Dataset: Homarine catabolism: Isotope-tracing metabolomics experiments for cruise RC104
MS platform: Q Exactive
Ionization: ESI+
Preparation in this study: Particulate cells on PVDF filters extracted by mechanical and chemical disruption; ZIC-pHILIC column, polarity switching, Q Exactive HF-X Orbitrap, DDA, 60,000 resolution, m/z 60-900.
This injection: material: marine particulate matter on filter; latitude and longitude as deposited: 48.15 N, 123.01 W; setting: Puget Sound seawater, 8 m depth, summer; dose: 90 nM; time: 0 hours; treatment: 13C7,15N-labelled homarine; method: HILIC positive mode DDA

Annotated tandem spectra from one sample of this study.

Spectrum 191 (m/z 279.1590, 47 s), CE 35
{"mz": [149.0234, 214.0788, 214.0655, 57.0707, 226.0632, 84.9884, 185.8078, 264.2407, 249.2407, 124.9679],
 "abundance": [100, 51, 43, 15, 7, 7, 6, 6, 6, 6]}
C16H23O4+; most likely C16H22O4 as [M+H]+. No structure assigned. Likely class: Benzene and substituted derivatives.
Chance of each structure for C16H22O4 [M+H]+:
Dibutyl phthalate, CCCCOC(=O)c1ccccc1C(=O)OCCCC: 30%
Diisobutyl phthalate, CC(C)COC(=O)c1ccccc1C(=O)OCC(C)C: 19%
other: 51%
Fragment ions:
149.0234 C8H5O3+ (C8H18O lost)
57.0707 C4H9+

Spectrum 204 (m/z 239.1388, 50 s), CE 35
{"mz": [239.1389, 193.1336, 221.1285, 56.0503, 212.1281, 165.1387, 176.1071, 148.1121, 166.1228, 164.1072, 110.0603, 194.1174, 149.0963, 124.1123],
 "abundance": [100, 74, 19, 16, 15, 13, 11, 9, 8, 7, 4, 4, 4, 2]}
Ion formula C12H19N2O3+; adduct and structure open. Likely class: Carboxylic acids and derivatives.
Fragment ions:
239.1389 C12H19N2O3+ (precursor)
221.1285 C12H17N2O2+ (H2O lost)
212.1281 C11H18NO3+ (HCN lost)
194.1174 C11H16NO2+ (CH3NO lost)
193.1336 C11H17N2O+ (CH2O2 lost)
176.1071 C11H14NO+ (CH5NO2 lost)
166.1228 C10H16NO+ (C2H3NO2 lost)
165.1387 C10H17N2+ (C2H2O3 lost)
164.1072 C10H14NO+ (C2H5NO2 lost)
149.0963 C10H13O+ (C2H6N2O2 lost)
148.1121 C10H14N+ (C2H5NO3 lost)
110.0603 C6H8NO+ (C6H11NO2 lost)
56.0503 C3H6N+ (C9H13NO3 lost)

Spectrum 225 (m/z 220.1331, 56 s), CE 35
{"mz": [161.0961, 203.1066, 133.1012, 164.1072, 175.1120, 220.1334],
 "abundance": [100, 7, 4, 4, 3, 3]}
Ion formula C13H18NO2+; adduct and structure open.
Fragment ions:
220.1334 C13H18NO2+ (precursor)
203.1066 C13H15O2+ (NH3 lost)
161.0961 C11H13O+ (C2H5NO lost)
